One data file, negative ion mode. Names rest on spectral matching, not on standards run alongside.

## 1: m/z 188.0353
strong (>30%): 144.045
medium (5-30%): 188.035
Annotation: Ion C10H6NO3-, likely [M-H]- of C10H7NO3; structure open. (p = 0.99). CE 27.5.
Fragment ions: m/z 144.045 C9H6NO- (loss of CO2); m/z 188.035 C10H6NO3- (precursor)
Chance of each structure for C10H7NO3 [M-H]-: Kynurenic acid, O=C(O)c1cc(=O)c2ccccc2[nH]1 36%; 4-oxo-1H-quinoline-3-carboxylic acid, O=C(O)c1cnc2ccccc2c1O 4%; something else 60%

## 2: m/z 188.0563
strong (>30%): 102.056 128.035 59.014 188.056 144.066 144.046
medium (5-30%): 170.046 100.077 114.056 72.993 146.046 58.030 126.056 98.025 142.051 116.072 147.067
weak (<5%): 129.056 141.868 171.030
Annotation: C7H11NO5, [M-H]-: N-acetyl-dl-glutamic acid or an isomer (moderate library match). CC(=O)NC(CCC(=O)O)C(=O)O. Compound class: Organic acids and derivatives > Carboxylic acids and derivatives. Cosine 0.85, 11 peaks. CE 27.5.
Fragment ions: m/z 58.030 C2H4NO-; m/z 59.014 C2H3O2-; m/z 100.077 C5H10NO- (loss of C2O4); m/z 102.056 C4H8NO2- (loss of C3H2O3); m/z 126.056 C6H8NO2- (loss of CH2O3); m/z 128.035 C5H6NO3- (loss of C2H4O2); m/z 144.066 C6H10NO3- (loss of CO2); m/z 146.046 C5H8NO4- (loss of C2H2O); m/z 170.046 C7H8NO4- (loss of H2O); m/z 188.056 C7H10NO5- (precursor)

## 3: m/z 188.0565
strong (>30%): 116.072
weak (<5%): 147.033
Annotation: The ion is C7H10NO5-. Class: Carboxylic acids and derivatives. (p = 1.00). CE 27.5.
Fragment ions: m/z 116.072 C5H10NO2- (loss of C2O3)

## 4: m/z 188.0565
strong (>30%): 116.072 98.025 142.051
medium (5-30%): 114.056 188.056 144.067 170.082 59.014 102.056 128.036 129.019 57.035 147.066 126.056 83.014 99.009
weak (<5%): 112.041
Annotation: The ion is C7H10NO5-. (p = 0.99). CE 27.5.
Fragment ions: m/z 57.035 C3H5O-; m/z 59.014 C2H3O2-; m/z 83.014 C4H3O2-; m/z 98.025 C4H4NO2- (loss of C3H6O3); m/z 99.009 C4H3O3- (loss of C3H7NO2); m/z 102.056 C4H8NO2- (loss of C3H2O3); m/z 112.041 C5H6NO2- (loss of C2H4O3); m/z 114.056 C5H8NO2- (loss of C2H2O3); m/z 116.072 C5H10NO2- (loss of C2O3); m/z 126.056 C6H8NO2- (loss of CH2O3); m/z 128.036 C5H6NO3- (loss of C2H4O2); m/z 129.019 C5H5O4- (loss of C2H5NO); m/z 142.051 C6H8NO3- (loss of CH2O2); m/z 144.067 C6H10NO3- (loss of CO2); m/z 188.056 C7H10NO5- (precursor)

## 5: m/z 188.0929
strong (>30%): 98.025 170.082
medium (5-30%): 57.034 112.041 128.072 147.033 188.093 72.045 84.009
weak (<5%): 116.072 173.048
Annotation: The ion is C8H14NO4-. Class: Fatty Acyls. (p = 1.00). CE 27.5.
Fragment ions: m/z 57.034 C3H5O-; m/z 72.045 C3H6NO-; m/z 84.009 C3H2NO2-; m/z 98.025 C4H4NO2- (loss of C4H10O2); m/z 112.041 C5H6NO2- (loss of C3H8O2); m/z 116.072 C5H10NO2- (loss of C3H4O2); m/z 128.072 C6H10NO2- (loss of C2H4O2); m/z 170.082 C8H12NO3- (loss of H2O); m/z 188.093 C8H14NO4- (precursor)

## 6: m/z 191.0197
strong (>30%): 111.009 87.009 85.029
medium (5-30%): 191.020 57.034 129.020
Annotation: [M-H]- of Citric acid (C6H8O7); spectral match. O=C(O)CC(O)(CC(=O)O)C(=O)O. CE 27.5.
Fragment ions: m/z 57.034 C3H5O-; m/z 85.029 C4H5O2-; m/z 87.009 C3H3O3-; m/z 111.009 C5H3O3- (loss of CH4O4); m/z 129.020 C5H5O4- (loss of CH2O3); m/z 191.020 C6H7O7- (precursor)

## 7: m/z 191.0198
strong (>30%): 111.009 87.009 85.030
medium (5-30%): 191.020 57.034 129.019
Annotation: C6H8O7, seen as [M-H]-. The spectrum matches Citric acid, O=C(O)CC(O)(CC(=O)O)C(=O)O (MSI level 2). CE 27.5.
Fragment ions: m/z 57.034 C3H5O-; m/z 85.030 C4H5O2-; m/z 87.009 C3H3O3-; m/z 111.009 C5H3O3- (loss of CH4O4); m/z 129.019 C5H5O4- (loss of CH2O3); m/z 191.020 C6H7O7- (precursor)

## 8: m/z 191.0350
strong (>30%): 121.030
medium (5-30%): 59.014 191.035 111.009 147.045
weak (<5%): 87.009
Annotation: Ion C10H7O4-, likely [M-H]- of C10H8O4; structure open. (p = 0.96). CE 27.5.
Fragment ions: m/z 59.014 C2H3O2-; m/z 87.009 C3H3O3-; m/z 111.009 C5H3O3- (loss of C5H4O); m/z 121.030 C7H5O2- (loss of C3H2O2); m/z 147.045 C9H7O2- (loss of CO2); m/z 191.035 C10H7O4- (precursor)

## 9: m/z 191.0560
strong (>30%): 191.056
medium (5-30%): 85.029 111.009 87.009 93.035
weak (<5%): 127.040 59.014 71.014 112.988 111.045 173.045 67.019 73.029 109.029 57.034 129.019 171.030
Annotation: Level 3: C7H12O6 | [M-H]- | Quinic acid or isomer | OC1CC(O)(C(=O)O)CC(O)C1O. Compound class: Organooxygen compounds. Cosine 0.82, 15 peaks. CE 27.5.
Fragment ions: m/z 59.014 C2H3O2-; m/z 67.019 C4H3O-; m/z 71.014 C3H3O2-; m/z 73.029 C3H5O2-; m/z 85.029 C4H5O2-; m/z 87.009 C3H3O3-; m/z 93.035 C6H5O- (loss of CH6O5); m/z 109.029 C6H5O2- (loss of CH6O4); m/z 111.045 C6H7O2- (loss of CH4O4); m/z 127.040 C6H7O3- (loss of CH2O2 + H2O); m/z 191.056 C7H11O6- (precursor)

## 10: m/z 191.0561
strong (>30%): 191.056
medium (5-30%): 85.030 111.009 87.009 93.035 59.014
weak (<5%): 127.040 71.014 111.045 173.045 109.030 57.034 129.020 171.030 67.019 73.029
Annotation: Putatively Quinic acid (C7H12O6, [M-H]-): OC(=O)C1(O)CC(O)C(O)C(O)C1. (Organooxygen compounds). CE 27.5.
Fragment ions: m/z 57.034 C3H5O-; m/z 59.014 C2H3O2- acetate or sugar cross-ring ion; m/z 67.019 C4H3O-; m/z 71.014 C3H3O2-; m/z 73.029 C3H5O2-; m/z 85.030 C4H5O2-; m/z 87.009 C3H3O3-; m/z 93.035 C6H5O- (loss of CH6O5); m/z 109.030 C6H5O2- (loss of CH6O4); m/z 111.045 C6H7O2- (loss of CH4O4); m/z 127.040 C6H7O3- (loss of CH2O2 + H2O); m/z 173.045 C7H9O5- (loss of H2O); m/z 191.056 C7H11O6- (precursor)

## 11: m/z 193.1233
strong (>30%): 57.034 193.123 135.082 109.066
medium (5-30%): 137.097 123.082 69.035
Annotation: The ion is C12H17O2-. Class: Organooxygen compounds. (p = 0.99). CE 27.5.
Fragment ions: m/z 57.034 C3H5O-; m/z 69.035 C4H5O-; m/z 109.066 C7H9O- (loss of C5H8O); m/z 123.082 C8H11O- (loss of C4H6O); m/z 135.082 C9H11O- (loss of C3H6O); m/z 137.097 C9H13O- (loss of C3H4O); m/z 193.123 C12H17O2- (precursor)

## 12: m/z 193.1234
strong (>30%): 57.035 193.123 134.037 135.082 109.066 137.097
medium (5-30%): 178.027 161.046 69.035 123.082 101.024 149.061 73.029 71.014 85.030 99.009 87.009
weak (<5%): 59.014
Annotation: The ion is C12H17O2-. Class: Organooxygen compounds. (p = 0.99). CE 27.5.
Fragment ions: m/z 57.035 C3H5O-; m/z 59.014 C2H3O2-; m/z 69.035 C4H5O-; m/z 71.014 C3H3O2-; m/z 73.029 C3H5O2-; m/z 85.030 C4H5O2-; m/z 109.066 C7H9O- (loss of C5H8O); m/z 123.082 C8H11O- (loss of C4H6O); m/z 135.082 C9H11O- (loss of C3H6O); m/z 137.097 C9H13O- (loss of C3H4O); m/z 149.061 C9H9O2- (loss of C3H8); m/z 193.123 C12H17O2- (precursor)

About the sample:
Source given for the study: Zanthoxylum armatum
MS platform: Q Exactive
Dataset: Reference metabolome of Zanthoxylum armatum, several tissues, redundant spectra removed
